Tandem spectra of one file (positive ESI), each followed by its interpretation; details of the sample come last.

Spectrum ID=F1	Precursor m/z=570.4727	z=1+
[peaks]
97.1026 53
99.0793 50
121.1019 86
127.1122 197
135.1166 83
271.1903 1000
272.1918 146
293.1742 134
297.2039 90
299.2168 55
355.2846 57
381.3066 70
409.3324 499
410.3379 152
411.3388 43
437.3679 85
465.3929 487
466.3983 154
Lipid: TG 30:1 (C33H60O6, [M+NH4]+). Sum composition; the individual chains are not resolved. Elutes at 11.4 min.
Annotated peaks: 409.3324 C25H45O4+ | 127.1122 C8H15O+ | 121.1019 C9H13+ | 97.1026 C7H13+

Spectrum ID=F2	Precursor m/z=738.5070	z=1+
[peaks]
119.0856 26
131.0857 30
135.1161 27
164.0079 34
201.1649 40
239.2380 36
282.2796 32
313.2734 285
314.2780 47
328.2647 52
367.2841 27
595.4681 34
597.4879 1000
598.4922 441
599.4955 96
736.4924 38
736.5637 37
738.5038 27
phosphatidylethanolamine; PE 36:5; C41H72NO8P; [M+H]+. Elutes at 10.7 min.
Annotated peaks: 738.5038 precursor | 328.2647 C22H34NO+ | 201.1649 C15H21+

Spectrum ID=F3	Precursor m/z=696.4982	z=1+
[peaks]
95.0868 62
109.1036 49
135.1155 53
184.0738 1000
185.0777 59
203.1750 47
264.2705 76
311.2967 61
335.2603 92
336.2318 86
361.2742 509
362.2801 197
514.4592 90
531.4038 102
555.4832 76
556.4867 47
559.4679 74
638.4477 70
The ion is C39H71NO7P+. Class: Glycerophospholipids. Elutes at 10.6 min.
Annotated peaks: 556.4867 C33H67NO3P+ | 336.2318 C16H35NO4P+ | 335.2603 C21H35O3+ | 311.2967 C20H39O2+ | 264.2705 C18H34N+ | 184.0738 C5H15NO4P+ | 95.0868 C7H11+

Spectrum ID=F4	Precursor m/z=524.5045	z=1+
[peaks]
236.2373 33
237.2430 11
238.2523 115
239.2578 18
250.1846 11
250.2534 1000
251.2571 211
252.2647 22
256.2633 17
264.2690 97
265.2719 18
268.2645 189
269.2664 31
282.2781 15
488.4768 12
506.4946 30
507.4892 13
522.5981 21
C33H66NO3+; most likely C33H65NO3 as [M+H]+. No structure assigned. Class: Sphingolipids. Elutes at 11.1 min.
Annotated peaks: 268.2645 C17H34NO+ | 250.2534 C17H32N+

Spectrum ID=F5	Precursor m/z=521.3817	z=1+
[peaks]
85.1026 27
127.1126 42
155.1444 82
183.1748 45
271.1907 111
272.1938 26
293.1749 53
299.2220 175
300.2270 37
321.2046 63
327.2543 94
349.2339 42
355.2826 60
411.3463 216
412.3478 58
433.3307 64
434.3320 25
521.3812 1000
C29H54NaO6+; most likely C29H54O6 as [M+Na]+. No structure assigned. Class: Glycerolipids. Elutes at 10.8 min.
Annotated peaks: 521.3812 precursor | 433.3307 C25H46NaO4+ (C4H8O2 lost) | 411.3463 C23H48NaO4+ | 327.2543 C19H35O4+ | 321.2046 C17H30NaO4+ | 299.2220 C15H32NaO4+ | 293.1749 C15H26NaO4+ | 183.1748 C12H23O+ | 155.1444 C10H19O+ | 127.1126 C8H15O+ | 85.1026 C6H13+

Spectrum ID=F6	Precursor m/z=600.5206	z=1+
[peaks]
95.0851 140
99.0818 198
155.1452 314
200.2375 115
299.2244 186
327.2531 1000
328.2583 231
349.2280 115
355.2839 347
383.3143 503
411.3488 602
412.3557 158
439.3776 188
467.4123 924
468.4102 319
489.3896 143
Level 3: TG 32:0 | C35H66O6 | [M+NH4]+. Sum composition; the individual chains are not resolved. Elutes at 12.4 min.
Annotated peaks: 467.4123 C29H55O4+ | 411.3488 C25H47O4+ | 299.2244 C17H31O4+ | 200.2375 C13H30N+ | 99.0818 C6H11O+ | 95.0851 C7H11+

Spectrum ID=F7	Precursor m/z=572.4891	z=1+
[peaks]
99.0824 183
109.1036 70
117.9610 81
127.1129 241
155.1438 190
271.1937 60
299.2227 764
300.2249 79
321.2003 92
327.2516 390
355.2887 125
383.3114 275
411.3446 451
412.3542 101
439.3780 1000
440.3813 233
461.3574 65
[M+NH4]+ of TG 30:0, C33H62O6 (rule-based lipid annotation). Elutes at 11.8 min.
Annotated peaks: 299.2227 C17H31O4+ | 155.1438 C10H19O+ | 127.1129 C8H15O+

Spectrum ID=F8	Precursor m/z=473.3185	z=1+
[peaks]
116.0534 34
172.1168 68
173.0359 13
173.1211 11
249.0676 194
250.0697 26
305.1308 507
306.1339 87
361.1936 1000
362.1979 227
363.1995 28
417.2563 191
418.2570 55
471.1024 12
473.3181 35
C29H46O3P+; most likely C29H45O3P as [M+H]+. No structure assigned. Class: Benzene and substituted derivatives. Elutes at 9.8 min.
Annotated peaks: 473.3181 precursor | 417.2563 C25H38O3P+ (C4H8 lost) | 361.1936 C21H30O3P+
Possible structures for C29H45O3P [M+H]+ (probability): CC(C)(C)c1ccc(OP(C)(=O)Oc2ccc(C(C)(C)C)cc2C(C)(C)C)c(C(C)(C)C)c1 25% | bis(2,4-ditert-butylphenyl) methyl phosphite, COP(Oc1ccc(C(C)(C)C)cc1C(C)(C)C)Oc1ccc(C(C)(C)C)cc1C(C)(C)C 14% | Cc1cc(C(C)(C)C)c(OP(O)Oc2ccc(C(C)(C)C)cc2C(C)(C)C)c(C(C)(C)C)c1 11% | something else 50%

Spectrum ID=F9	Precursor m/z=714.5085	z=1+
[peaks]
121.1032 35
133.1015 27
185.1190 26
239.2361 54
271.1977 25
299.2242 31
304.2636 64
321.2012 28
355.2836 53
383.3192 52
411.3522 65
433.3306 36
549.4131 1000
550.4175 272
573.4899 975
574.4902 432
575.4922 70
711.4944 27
Lipid: PE 34:3 (C39H72NO8P, [M+H]+). Sum composition; the individual chains are not resolved. Elutes at 11.2 min.
Annotated peaks: 573.4899 C37H65O4+

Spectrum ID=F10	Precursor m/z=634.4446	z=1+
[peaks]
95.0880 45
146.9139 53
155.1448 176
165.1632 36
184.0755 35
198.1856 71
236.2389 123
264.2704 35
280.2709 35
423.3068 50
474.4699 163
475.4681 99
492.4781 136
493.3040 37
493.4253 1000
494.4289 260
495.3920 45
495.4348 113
[M+H]+ of PE 28:1, C33H64NO8P (rule-based lipid annotation). Elutes at 9.6 min.
Annotated peaks: 474.4699 C32H60NO+ | 236.2389 C16H30N+ | 198.1856 C12H24NO+ | 155.1448 C10H19O+

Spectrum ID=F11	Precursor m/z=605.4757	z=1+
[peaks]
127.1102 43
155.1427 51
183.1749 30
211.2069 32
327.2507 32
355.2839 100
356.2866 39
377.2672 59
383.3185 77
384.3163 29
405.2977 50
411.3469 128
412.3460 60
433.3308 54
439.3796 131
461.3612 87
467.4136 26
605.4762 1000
Best ion formula, uncertain: C35H66NaO6+. Elutes at 12.3 min.
Annotated peaks: 605.4762 precursor | 467.4136 C29H55O4+ | 433.3308 C25H46NaO4+ | 411.3469 C23H48NaO4+ | 383.3185 C23H43O4+ | 377.2672 C21H38NaO4+ | 355.2839 C19H40NaO4+ | 211.2069 C14H27O+ | 183.1749 C12H23O+

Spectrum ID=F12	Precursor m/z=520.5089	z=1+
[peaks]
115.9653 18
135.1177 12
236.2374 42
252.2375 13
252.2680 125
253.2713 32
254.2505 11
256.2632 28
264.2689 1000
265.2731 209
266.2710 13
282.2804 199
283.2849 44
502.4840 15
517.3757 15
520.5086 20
ceramide; Cer 18:1;O2/16:0; C34H67NO3; [M+H-H2O]+. Double-bond positions are not determined. Elutes at 11.4 min.
Annotated peaks: 520.5086 precursor | 282.2804 C18H36NO+

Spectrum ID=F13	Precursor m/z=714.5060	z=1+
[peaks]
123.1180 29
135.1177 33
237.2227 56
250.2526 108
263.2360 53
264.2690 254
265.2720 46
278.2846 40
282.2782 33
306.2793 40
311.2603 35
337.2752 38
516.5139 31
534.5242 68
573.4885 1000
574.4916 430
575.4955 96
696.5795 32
PE 34:3, C39H72NO8P, [M+H]+; phosphatidylethanolamine by its class-specific fragments. Only the total of carbons and double bonds is known. Elutes at 10.7 min.
Annotated peaks: 237.2227 C16H29O+

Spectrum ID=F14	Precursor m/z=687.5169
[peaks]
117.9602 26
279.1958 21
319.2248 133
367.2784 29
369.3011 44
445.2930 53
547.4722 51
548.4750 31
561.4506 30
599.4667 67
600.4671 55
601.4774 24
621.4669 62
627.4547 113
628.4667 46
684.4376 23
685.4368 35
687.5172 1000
No annotation. Elutes at 11.5 min.

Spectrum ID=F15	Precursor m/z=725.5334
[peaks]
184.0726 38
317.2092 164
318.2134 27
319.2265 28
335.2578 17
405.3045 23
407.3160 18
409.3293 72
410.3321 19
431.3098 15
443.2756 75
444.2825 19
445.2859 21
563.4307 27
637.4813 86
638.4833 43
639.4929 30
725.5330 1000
Unknown. Elutes at 11.5 min.

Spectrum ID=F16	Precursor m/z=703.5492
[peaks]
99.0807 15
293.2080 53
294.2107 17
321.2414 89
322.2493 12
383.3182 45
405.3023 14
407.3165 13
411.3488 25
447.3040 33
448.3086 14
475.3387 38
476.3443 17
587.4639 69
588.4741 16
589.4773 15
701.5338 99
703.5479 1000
No annotation. Elutes at 12.1 min.

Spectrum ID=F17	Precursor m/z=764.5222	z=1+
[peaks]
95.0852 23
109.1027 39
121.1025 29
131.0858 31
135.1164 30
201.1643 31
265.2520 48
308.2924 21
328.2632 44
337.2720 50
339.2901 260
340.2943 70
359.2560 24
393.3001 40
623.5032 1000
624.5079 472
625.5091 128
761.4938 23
Lipid: PE 38:6 (C43H74NO8P, [M+H]+). Only the total of carbons and double bonds is known. Elutes at 10.7 min.

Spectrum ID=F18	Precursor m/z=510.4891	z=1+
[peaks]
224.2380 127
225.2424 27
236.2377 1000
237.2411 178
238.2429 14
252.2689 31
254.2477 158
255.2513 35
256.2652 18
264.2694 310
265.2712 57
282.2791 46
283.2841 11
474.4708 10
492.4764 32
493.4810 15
Fragments are those of a ceramide. Mass fits Cer 32:1;O2, C32H63NO3, as [M+H]+. Elutes at 10.8 min.
Annotated peaks: 264.2694 C18H34N+ | 236.2377 C16H30N+ | 224.2380 C15H30N+

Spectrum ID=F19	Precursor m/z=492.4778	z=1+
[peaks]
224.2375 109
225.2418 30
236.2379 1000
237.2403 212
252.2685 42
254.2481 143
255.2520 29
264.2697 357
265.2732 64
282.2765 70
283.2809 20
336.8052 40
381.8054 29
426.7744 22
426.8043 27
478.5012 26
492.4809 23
Lipid: Cer 32:1;O2 (C32H63NO3, [M+H-H2O]+). Only the total of carbons and double bonds is known. Elutes at 10.8 min.
Annotated peaks: 492.4809 precursor | 264.2697 C18H34N+ | 236.2379 C16H30N+

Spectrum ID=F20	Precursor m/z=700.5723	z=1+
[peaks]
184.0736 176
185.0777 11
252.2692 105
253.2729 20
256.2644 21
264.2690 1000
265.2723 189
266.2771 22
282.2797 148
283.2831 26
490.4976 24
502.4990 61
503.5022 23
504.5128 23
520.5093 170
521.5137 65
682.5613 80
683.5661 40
HexCer 18:1;O2/16:0, C40H77NO8, [M+H]+; hexosylceramide by its class-specific fragments. Elutes at 10.4 min.
Annotated peaks: 252.2692 C17H34N+

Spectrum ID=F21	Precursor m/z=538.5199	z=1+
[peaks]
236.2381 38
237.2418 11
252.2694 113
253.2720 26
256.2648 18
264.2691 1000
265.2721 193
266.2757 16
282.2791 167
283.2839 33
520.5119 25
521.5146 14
Head-group and chain ions give ceramide: Cer 18:1;O2/16:0, C34H67NO3, [M+H]+. Double-bond positions are not determined. Elutes at 11.4 min.
Annotated peaks: 264.2691 C18H34N+ | 252.2694 C17H34N+

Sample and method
Source given for the study: food metagenome
Instrument: maXis
Material: Cream_heavy_fluid
Method: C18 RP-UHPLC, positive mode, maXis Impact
Extract: ethanol
Project: GFOP - Food - Plate8 normalLQ
Tags: Global FoodOmics, GFOP, food, beverage, liquid, metabolome
Repository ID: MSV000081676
